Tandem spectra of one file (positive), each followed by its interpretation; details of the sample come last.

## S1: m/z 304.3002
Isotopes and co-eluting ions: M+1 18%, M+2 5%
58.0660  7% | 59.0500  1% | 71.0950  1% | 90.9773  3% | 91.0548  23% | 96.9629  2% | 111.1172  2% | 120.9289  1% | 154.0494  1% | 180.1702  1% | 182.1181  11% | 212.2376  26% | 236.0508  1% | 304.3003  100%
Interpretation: [M]+ of C21H38N: Benzododecinium, CCCCCCCCCCCC[N+](C)(C)Cc1ccccc1, or an isomer much like it. Likely class: Benzene and substituted derivatives. Estimated probability 0.98. RT 0.1 min. Collision energy 27.5.
Fragment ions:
  304.3003 precursor
  212.2376 C14H30N+ (loss of C7H8)
  111.1172 C8H15+ (loss of C13H23N)
  91.0548 C7H7+
  58.0660 C3H8N+
Candidates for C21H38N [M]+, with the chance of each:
  Benzododecinium, CCCCCCCCCCCC[N+](C)(C)Cc1ccccc1, p=0.98
  something else, p=0.02

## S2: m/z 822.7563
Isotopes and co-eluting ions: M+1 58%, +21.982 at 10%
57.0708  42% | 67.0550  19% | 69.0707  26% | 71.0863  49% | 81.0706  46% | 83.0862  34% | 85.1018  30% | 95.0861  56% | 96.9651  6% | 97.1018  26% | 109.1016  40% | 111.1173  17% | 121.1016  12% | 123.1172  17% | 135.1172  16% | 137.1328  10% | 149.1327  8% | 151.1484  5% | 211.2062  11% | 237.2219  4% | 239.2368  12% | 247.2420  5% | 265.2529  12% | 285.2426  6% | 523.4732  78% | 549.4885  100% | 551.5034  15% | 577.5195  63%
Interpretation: [M+NH4]+ of TG 48:1, C51H96O6 (rule-based lipid annotation). RT 0.1 min. Collision energy 27.5.
Fragment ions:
  549.4885 C35H65O4+
  523.4732 C33H63O4+
  265.2529 C18H33O+
  237.2219 C16H29O+
  211.2062 C14H27O+
  151.1484 C11H19+
  111.1173 C8H15+
  109.1016 C8H13+
  97.1018 C7H13+
  95.0861 C7H11+
  85.1018 C6H13+
  83.0862 C6H11+
  81.0706 C6H9+
  71.0863 C5H11+
  69.0707 C5H9+
  67.0550 C5H7+
  57.0708 C4H9+

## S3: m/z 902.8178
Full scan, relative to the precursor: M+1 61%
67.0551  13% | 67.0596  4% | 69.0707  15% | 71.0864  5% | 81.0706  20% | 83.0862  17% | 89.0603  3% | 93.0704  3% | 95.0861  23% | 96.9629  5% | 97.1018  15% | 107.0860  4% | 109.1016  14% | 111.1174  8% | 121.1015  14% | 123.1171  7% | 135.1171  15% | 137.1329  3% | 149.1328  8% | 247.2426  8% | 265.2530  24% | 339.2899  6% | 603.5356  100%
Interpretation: Lipid: TG 54:3 (C57H104O6, [M+NH4]+). RT 0.3 min. Collision energy 27.5.
Fragment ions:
  603.5356 C39H71O4+
  339.2899 C21H39O3+
  265.2530 C18H33O+
  247.2426 C18H31+
  111.1174 C8H15+
  109.1016 C8H13+
  107.0860 C8H11+
  97.1018 C7H13+
  95.0861 C7H11+
  83.0862 C6H11+
  81.0706 C6H9+
  71.0864 C5H11+
  69.0707 C5H9+
  67.0551 C5H7+

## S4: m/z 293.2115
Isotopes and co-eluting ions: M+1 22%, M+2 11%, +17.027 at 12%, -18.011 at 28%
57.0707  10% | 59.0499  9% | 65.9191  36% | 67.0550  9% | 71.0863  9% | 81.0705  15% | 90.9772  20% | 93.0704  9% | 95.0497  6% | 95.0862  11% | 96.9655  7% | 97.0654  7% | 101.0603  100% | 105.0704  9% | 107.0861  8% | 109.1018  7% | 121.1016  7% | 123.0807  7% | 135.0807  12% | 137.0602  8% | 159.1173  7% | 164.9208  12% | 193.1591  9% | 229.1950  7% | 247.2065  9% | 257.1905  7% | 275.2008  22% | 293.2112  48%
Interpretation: The ion is C18H29O3+. Estimated probability 1.00. RT 0.2 min. Collision energy 27.5.
Fragment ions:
  293.2112 precursor
  257.1905 C18H25O+ (loss of 2 H2O)
  247.2065 C17H27O+ (loss of CH2O2)
  193.1591 C13H21O+ (loss of C5H8O2)
  159.1173 C12H15+ (loss of C6H14O3)
  137.0602 C8H9O2+ (loss of C10H20O)
  135.0807 C9H11O+ (loss of C9H18O2)
  123.0807 C8H11O+ (loss of C10H18O2)
  109.1018 C8H13+ (loss of C10H16O3)
  107.0861 C8H11+ (loss of C10H18O3)
  105.0704 C8H9+ (loss of C10H20O3)
  101.0603 C5H9O2+ (loss of C13H20O)
  97.0654 C6H9O+ (loss of C12H20O2)
  95.0862 C7H11+ (loss of C11H18O3)
  95.0497 C6H7O+ (loss of C12H22O2)
  93.0704 C7H9+
  81.0705 C6H9+
  71.0863 C5H11+
  67.0550 C5H7+
  59.0499 C3H7O+
  57.0707 C4H9+

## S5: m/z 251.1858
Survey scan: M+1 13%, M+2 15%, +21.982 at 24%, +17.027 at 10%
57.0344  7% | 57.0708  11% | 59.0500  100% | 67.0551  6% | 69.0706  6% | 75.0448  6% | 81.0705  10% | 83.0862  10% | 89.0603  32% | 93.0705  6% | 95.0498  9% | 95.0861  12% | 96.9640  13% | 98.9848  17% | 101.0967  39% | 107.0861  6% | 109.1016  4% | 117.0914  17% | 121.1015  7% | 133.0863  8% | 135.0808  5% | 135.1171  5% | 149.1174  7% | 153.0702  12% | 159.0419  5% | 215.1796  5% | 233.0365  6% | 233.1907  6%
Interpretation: C12H27O5+; most likely C12H26O5 as [M+H]+. No structure assigned. Estimated probability 0.98. RT 0.3 min. Collision energy 27.5.
Fragment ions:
  135.0808 C9H11O+ (loss of C3H16O4)
  133.0863 C6H13O3+ (loss of C6H14O2)
  117.0914 C6H13O2+ (loss of C6H14O3)
  109.1016 C8H13+ (loss of C4H14O5)
  107.0861 C8H11+ (loss of C4H16O5)
  101.0967 C6H13O+ (loss of C6H14O4)
  95.0861 C7H11+ (loss of C5H16O5)
  95.0498 C6H7O+ (loss of C6H20O4)
  93.0705 C7H9+ (loss of C5H18O5)
  89.0603 C4H9O2+ (loss of C8H18O3)
  83.0862 C6H11+ (loss of C6H16O5)
  81.0705 C6H9+ (loss of C6H18O5)
  75.0448 C3H7O2+ (loss of C9H20O3)
  69.0706 C5H9+ (loss of C7H18O5)
  67.0551 C5H7+ (loss of C7H20O5)
  59.0500 C3H7O+ (loss of C9H20O4)
  57.0708 C4H9+ (loss of C8H18O5)
  57.0344 C3H5O+ (loss of C9H22O4)

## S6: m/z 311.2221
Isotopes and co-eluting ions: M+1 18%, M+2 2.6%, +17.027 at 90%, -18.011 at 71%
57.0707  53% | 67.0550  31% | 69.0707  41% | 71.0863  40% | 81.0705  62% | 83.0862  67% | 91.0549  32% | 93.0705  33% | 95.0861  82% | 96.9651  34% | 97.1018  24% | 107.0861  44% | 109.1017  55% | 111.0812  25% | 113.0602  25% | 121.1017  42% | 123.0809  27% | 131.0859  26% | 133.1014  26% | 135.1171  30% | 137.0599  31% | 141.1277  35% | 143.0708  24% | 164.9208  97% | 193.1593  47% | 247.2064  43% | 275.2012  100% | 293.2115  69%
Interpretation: The ion is C18H31O4+. Estimated probability 1.00. RT 0.3 min. Collision energy 27.5.
Fragment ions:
  293.2115 C18H29O3+ (loss of H2O)
  275.2012 C18H27O2+ (loss of 2 H2O)
  247.2064 C17H27O+ (loss of CH2O2 + H2O)
  193.1593 C13H21O+ (loss of C5H10O3)
  143.0708 C7H11O3+ (loss of C11H20O)
  141.1277 C9H17O+ (loss of C9H14O3)
  137.0599 C8H9O2+ (loss of C10H22O2)
  133.1014 C10H13+ (loss of C8H18O4)
  131.0859 C10H11+ (loss of C8H20O4)
  123.0809 C8H11O+ (loss of C10H20O3)
  113.0602 C6H9O2+ (loss of C12H22O2)
  111.0812 C7H11O+
  109.1017 C8H13+
  107.0861 C8H11+
  97.1018 C7H13+
  95.0861 C7H11+
  93.0705 C7H9+
  91.0549 C7H7+
  83.0862 C6H11+
  81.0705 C6H9+
  71.0863 C5H11+
  69.0707 C5H9+
  67.0550 C5H7+
  57.0707 C4H9+

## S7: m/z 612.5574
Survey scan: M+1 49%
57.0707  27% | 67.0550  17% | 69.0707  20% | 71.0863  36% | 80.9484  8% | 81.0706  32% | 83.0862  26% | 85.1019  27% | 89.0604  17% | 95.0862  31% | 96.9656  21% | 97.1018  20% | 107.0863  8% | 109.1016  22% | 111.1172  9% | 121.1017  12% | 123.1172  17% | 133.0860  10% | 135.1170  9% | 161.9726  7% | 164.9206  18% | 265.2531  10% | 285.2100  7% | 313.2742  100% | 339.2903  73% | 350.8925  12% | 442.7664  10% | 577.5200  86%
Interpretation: Level 3: DG 16:0_18:1 | C37H70O5 | [M+NH4]+. Double-bond positions are not determined. RT 0.3 min. Collision energy 27.5.
Fragment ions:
  577.5200 C37H69O4+ (loss of H2O + NH3)
  339.2903 C21H39O3+
  313.2742 C19H37O3+
  265.2531 C18H33O+
  111.1172 C8H15+
  109.1016 C8H13+
  107.0863 C8H11+
  97.1018 C7H13+
  95.0862 C7H11+
  85.1019 C6H13+
  83.0862 C6H11+
  81.0706 C6H9+
  71.0863 C5H11+
  69.0707 C5H9+
  67.0550 C5H7+
  57.0707 C4H9+

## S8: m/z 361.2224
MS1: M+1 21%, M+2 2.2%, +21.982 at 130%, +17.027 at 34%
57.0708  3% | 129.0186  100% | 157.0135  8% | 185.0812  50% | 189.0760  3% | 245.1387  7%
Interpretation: [M+H]+ of Tributyl citrate (C18H32O7); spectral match. CCCCOC(=O)CC(O)(CC(=O)OCCCC)C(=O)OCCCC. Compound class: Carboxylic acids and derivatives. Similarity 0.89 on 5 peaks. RT 0.2 min. Collision energy 27.5.
Fragment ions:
  185.0812 C9H13O4+ (loss of C9H20O3)
  157.0135 C6H5O5+
  129.0186 C5H5O4+
  57.0708 C4H9+ from *CCCC

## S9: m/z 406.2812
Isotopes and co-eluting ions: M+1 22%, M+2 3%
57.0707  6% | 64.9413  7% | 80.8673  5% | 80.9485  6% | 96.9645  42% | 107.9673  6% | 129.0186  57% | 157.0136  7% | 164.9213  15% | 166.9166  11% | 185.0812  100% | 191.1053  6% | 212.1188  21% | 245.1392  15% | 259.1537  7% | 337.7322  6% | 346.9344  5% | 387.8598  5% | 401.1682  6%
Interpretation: C20H40NO7+; most likely C20H36O7 as [M+NH4]+. No structure assigned. Likely class: Carboxylic acids and derivatives. Estimated probability 0.93. RT 0.0 min. Collision energy 27.5.
Fragment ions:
  245.1392 C12H21O5+ (loss of C8H19NO2)
  185.0812 C9H13O4+
  157.0136 C6H5O5+
  129.0186 C5H5O4+
  57.0707 C4H9+
Candidates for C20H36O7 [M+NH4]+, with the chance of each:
  CCCCCCOC(=O)C(O)(CC(=O)OCCCC)CC(=O)OCCCC, p=0.20
  CCCCCCOC(=O)CC(O)(CC(=O)OCCCC)C(=O)OCCCC (in silico), p=0.12
  something else, p=0.68

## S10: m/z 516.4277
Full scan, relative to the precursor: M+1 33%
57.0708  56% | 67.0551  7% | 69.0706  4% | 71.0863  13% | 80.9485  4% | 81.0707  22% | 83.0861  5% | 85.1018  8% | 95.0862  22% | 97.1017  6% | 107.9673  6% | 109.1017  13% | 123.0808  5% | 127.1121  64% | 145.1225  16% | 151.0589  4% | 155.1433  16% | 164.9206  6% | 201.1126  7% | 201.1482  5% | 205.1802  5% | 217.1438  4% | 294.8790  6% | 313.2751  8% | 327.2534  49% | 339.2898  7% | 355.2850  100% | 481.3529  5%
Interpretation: C29H58NO6+; most likely C29H54O6 as [M+NH4]+. No structure assigned. Likely class: Glycerolipids. Estimated probability 0.97. RT 0.0 min. Collision energy 27.5.
Fragment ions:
  355.2850 C21H39O4+ (loss of C8H19NO2)
  339.2898 C21H39O3+ (loss of C8H19NO3)
  327.2534 C19H35O4+ (loss of C10H23NO2)
  313.2751 C19H37O3+
  217.1438 C11H21O4+
  205.1802 C11H25O3+
  201.1126 C10H17O4+
  155.1433 C10H19O+
  145.1225 C8H17O2+
  127.1121 C8H15O+
  123.0808 C8H11O+
  109.1017 C8H13+
  97.1017 C7H13+
  95.0862 C7H11+
  85.1018 C6H13+
  83.0861 C6H11+
  81.0707 C6H9+
  71.0863 C5H11+
  69.0706 C5H9+
  67.0551 C5H7+
  57.0708 C4H9+

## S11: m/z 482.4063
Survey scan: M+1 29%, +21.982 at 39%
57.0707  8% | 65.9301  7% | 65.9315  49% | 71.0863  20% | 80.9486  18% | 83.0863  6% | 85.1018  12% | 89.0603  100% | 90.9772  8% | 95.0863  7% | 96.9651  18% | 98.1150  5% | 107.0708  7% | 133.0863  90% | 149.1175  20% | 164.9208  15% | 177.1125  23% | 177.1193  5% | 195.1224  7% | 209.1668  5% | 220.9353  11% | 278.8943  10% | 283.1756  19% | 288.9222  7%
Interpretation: C25H56NO7+; most likely C25H52O7 as [M+NH4]+. No structure assigned. Estimated probability 0.92. RT 0.3 min. Collision energy 27.5.
Fragment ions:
  283.1756 C12H27O7+ (loss of C13H29N)
  107.0708 C4H11O3+
  95.0863 C7H11+
  85.1018 C6H13+
  83.0863 C6H11+
  71.0863 C5H11+
  57.0707 C4H9+
Candidates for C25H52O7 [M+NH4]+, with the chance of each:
  CCCCCCCCCCCCCOCCOCCOCCOCCOCCOCCO, p=0.24
  CCCCCCCCCCCC(C)OCCOCCOCCOCCOCCOCCO (in silico), p=0.05
  something else, p=0.71

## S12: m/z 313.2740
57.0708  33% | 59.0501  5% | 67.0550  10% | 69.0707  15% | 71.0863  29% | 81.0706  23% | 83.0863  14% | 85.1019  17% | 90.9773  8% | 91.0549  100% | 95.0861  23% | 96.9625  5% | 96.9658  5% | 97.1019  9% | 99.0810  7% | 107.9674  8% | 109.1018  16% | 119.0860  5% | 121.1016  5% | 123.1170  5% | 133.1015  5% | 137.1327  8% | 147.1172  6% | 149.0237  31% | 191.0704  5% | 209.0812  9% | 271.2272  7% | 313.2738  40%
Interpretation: The ion is C19H37O3+. Possibly formed in the source. Estimated probability 1.00. RT 0.2 min. Collision energy 27.5.
Fragment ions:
  313.2738 precursor
  271.2272 C16H31O3+ (loss of C3H6)
  147.1172 C11H15+ (loss of C8H22O3)
  133.1015 C10H13+ (loss of C9H24O3)
  119.0860 C9H11+ (loss of C10H26O3)
  109.1018 C8H13+
  99.0810 C6H11O+
  97.1019 C7H13+
  95.0861 C7H11+
  91.0549 C7H7+
  85.1019 C6H13+
  83.0863 C6H11+
  81.0706 C6H9+
  71.0863 C5H11+
  69.0707 C5H9+
  67.0550 C5H7+
  59.0501 C3H7O+
  57.0708 C4H9+

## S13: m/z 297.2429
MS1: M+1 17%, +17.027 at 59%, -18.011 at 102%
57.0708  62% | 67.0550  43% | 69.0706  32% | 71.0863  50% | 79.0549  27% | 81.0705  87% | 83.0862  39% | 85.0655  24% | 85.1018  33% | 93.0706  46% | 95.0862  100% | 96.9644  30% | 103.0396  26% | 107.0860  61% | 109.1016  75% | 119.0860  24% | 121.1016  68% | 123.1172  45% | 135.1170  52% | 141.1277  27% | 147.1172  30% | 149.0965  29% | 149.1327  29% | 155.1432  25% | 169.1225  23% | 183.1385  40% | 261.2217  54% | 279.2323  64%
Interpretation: The ion is C18H33O3+. Estimated probability 1.00. RT 0.3 min. Collision energy 27.5.
Fragment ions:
  279.2323 C18H31O2+ (loss of H2O)
  261.2217 C18H29O+ (loss of 2 H2O)
  183.1385 C11H19O2+ (loss of C7H14O)
  169.1225 C10H17O2+ (loss of C8H16O)
  155.1432 C10H19O+ (loss of C8H14O2)
  149.0965 C10H13O+ (loss of C8H20O2)
  147.1172 C11H15+ (loss of C7H18O3)
  141.1277 C9H17O+ (loss of C9H16O2)
  119.0860 C9H11+ (loss of C9H22O3)
  109.1016 C8H13+ (loss of C10H20O3)
  107.0860 C8H11+ (loss of C10H22O3)
  103.0396 C4H7O3+ (loss of C14H26)
  95.0862 C7H11+
  93.0706 C7H9+
  85.1018 C6H13+
  85.0655 C5H9O+
  83.0862 C6H11+
  81.0705 C6H9+
  79.0549 C6H7+
  71.0863 C5H11+
  69.0706 C5H9+
  67.0550 C5H7+
  57.0708 C4H9+

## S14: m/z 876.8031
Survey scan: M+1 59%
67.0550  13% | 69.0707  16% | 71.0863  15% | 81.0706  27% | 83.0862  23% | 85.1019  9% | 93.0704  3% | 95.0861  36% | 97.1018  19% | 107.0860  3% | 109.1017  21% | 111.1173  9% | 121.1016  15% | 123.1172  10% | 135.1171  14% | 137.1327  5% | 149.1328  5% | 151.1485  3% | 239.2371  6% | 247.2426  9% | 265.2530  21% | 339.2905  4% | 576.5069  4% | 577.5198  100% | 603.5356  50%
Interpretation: Lipid: TG 52:2 (C55H102O6, [M+NH4]+). RT 0.0 min. Collision energy 27.5.
Fragment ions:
  603.5356 C39H71O4+
  577.5198 C37H69O4+
  339.2905 C21H39O3+
  265.2530 C18H33O+
  247.2426 C18H31+
  239.2371 C16H31O+
  111.1173 C8H15+
  109.1017 C8H13+
  97.1018 C7H13+
  95.0861 C7H11+
  85.1019 C6H13+
  83.0862 C6H11+
  81.0706 C6H9+
  71.0863 C5H11+
  69.0707 C5H9+
  67.0550 C5H7+

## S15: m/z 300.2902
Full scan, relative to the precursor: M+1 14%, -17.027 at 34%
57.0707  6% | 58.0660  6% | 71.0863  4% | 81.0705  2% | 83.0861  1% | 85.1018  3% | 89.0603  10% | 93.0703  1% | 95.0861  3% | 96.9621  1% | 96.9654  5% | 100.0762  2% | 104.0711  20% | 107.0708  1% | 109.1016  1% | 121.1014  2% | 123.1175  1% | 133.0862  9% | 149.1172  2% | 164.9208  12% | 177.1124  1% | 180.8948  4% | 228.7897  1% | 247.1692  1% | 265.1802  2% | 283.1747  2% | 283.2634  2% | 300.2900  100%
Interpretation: The ion is C18H38NO2+. Estimated probability 0.99. RT 0.3 min. Collision energy 27.5.
Fragment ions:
  300.2900 precursor
  109.1016 C8H13+ (loss of C10H25NO2)
  104.0711 C4H10NO2+ (loss of C14H28)
  100.0762 C5H10NO+
  95.0861 C7H11+
  93.0703 C7H9+
  85.1018 C6H13+
  83.0861 C6H11+
  81.0705 C6H9+
  71.0863 C5H11+
  58.0660 C3H8N+
  57.0707 C4H9+

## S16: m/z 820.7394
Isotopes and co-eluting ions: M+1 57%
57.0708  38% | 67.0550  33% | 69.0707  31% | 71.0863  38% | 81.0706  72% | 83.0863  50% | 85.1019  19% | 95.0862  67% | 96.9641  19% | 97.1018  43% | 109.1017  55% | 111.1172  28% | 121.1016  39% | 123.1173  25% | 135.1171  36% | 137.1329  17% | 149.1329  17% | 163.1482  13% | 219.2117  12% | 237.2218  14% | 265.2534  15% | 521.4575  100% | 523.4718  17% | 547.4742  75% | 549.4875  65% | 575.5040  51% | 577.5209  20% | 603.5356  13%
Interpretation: [M+NH4]+ of TG 48:2, C51H94O6 (rule-based lipid annotation). RT 0.1 min. Collision energy 27.5.
Fragment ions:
  603.5356 C39H71O4+
  577.5209 C37H69O4+
  547.4742 C35H63O4+
  521.4575 C33H61O4+
  265.2534 C18H33O+
  237.2218 C16H29O+
  219.2117 C16H27+
  163.1482 C12H19+
  111.1172 C8H15+
  109.1017 C8H13+
  97.1018 C7H13+
  95.0862 C7H11+
  85.1019 C6H13+
  83.0863 C6H11+
  81.0706 C6H9+
  71.0863 C5H11+
  69.0707 C5H9+
  67.0550 C5H7+
  57.0708 C4H9+

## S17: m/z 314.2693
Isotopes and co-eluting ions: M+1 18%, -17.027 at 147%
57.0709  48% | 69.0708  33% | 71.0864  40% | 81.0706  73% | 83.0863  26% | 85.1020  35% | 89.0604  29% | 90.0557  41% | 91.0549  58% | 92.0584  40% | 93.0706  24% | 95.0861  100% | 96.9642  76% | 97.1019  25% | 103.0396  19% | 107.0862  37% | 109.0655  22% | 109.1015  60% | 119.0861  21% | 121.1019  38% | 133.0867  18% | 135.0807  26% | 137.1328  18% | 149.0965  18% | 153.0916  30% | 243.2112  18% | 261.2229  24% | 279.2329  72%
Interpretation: The ion is C18H36NO3+. Estimated probability 0.97. RT 0.1 min. Collision energy 27.5.
Fragment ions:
  279.2329 C18H31O2+ (loss of H2O + NH3)
  261.2229 C18H29O+ (loss of 2 H2O + NH3)
  243.2112 C18H27+ (loss of H9NO3)
  153.0916 C9H13O2+ (loss of C9H23NO)
  149.0965 C10H13O+ (loss of C8H23NO2)
  135.0807 C9H11O+ (loss of C9H25NO2)
  119.0861 C9H11+ (loss of C9H25NO3)
  109.1015 C8H13+
  109.0655 C7H9O+
  107.0862 C8H11+
  103.0396 C4H7O3+
  97.1019 C7H13+
  95.0861 C7H11+
  93.0706 C7H9+
  91.0549 C7H7+
  85.1020 C6H13+
  83.0863 C6H11+
  81.0706 C6H9+
  71.0864 C5H11+
  69.0708 C5H9+
  57.0709 C4H9+

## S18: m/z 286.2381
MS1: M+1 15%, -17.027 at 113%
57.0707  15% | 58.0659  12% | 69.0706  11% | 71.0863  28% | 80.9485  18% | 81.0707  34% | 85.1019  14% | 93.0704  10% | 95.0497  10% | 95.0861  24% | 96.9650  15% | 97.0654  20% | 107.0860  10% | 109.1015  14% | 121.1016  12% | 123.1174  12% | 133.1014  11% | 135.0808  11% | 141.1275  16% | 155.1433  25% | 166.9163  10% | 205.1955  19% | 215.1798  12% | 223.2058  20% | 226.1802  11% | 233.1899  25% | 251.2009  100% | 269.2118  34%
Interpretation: C16H32NO3+; most likely C16H28O3 as [M+NH4]+. No structure assigned. Estimated probability 0.94. RT 0.3 min. Collision energy 27.5.
Fragment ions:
  269.2118 C16H29O3+ (loss of NH3)
  251.2009 C16H27O2+ (loss of H2O + NH3)
  223.2058 C15H27O+ (loss of CH5NO2)
  215.1798 C16H23+ (loss of H9NO3)
  205.1955 C15H25+ (loss of CH7NO3)
  155.1433 C10H19O+ (loss of C6H13NO2)
  141.1275 C9H17O+ (loss of C7H15NO2)
  135.0808 C9H11O+ (loss of C7H21NO2)
  133.1014 C10H13+ (loss of C6H19NO3)
  109.1015 C8H13+ (loss of C8H19NO3)
  107.0860 C8H11+ (loss of C8H21NO3)
  97.0654 C6H9O+ (loss of C10H23NO2)
  95.0861 C7H11+ (loss of C9H21NO3)
  95.0497 C6H7O+ (loss of C10H25NO2)
  93.0704 C7H9+ (loss of C9H23NO3)
  85.1019 C6H13+
  81.0707 C6H9+
  71.0863 C5H11+
  69.0706 C5H9+
  57.0707 C4H9+

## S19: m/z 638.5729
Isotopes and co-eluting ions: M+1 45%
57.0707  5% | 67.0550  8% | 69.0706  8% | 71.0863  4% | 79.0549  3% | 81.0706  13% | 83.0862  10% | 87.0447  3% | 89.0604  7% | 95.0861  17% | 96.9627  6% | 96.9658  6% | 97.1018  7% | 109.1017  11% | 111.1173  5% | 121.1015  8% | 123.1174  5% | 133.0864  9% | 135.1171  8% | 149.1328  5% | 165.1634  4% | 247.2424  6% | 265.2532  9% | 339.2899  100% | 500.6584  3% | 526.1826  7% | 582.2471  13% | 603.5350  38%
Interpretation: Fragments are those of a diacylglycerol. Mass fits DG 18:1_18:1, C39H72O5, as [M+NH4]+. RT 0.3 min. Collision energy 27.5.
Fragment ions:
  339.2899 C21H39O3+
  265.2532 C18H33O+
  247.2424 C18H31+
  111.1173 C8H15+
  109.1017 C8H13+
  97.1018 C7H13+
  95.0861 C7H11+
  83.0862 C6H11+
  81.0706 C6H9+
  69.0706 C5H9+
  67.0550 C5H7+
  57.0707 C4H9+

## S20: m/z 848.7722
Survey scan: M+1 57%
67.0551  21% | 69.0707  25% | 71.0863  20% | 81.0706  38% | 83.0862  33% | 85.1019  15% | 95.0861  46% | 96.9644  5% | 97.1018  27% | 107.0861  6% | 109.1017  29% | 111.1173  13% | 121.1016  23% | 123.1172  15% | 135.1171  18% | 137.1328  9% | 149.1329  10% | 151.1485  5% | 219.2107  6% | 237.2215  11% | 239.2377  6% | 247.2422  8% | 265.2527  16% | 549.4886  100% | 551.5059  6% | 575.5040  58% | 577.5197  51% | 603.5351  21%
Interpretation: Lipid: TG 50:2 (C53H98O6, [M+NH4]+). RT 0.0 min. Collision energy 27.5.
Fragment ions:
  551.5059 C35H67O4+
  549.4886 C35H65O4+
  239.2377 C16H31O+
  237.2215 C16H29O+
  151.1485 C11H19+
  111.1173 C8H15+
  109.1017 C8H13+
  107.0861 C8H11+
  97.1018 C7H13+
  95.0861 C7H11+
  85.1019 C6H13+
  83.0862 C6H11+
  81.0706 C6H9+
  71.0863 C5H11+
  69.0707 C5H9+
  67.0551 C5H7+

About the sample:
Sample origin: Homo sapiens
Acquired on: Thermo Q Exactive Orbitrap
Extract: hexane phase (neutral lipids)
Clinical group: healthy
Material: adipose tissue
Sample: sample source: Gluteal WAT; extraction phase: HEX; chromatography: Reversed phase; Thermo Accucore C18 (150 x 2.1mm,2.6um)
Study: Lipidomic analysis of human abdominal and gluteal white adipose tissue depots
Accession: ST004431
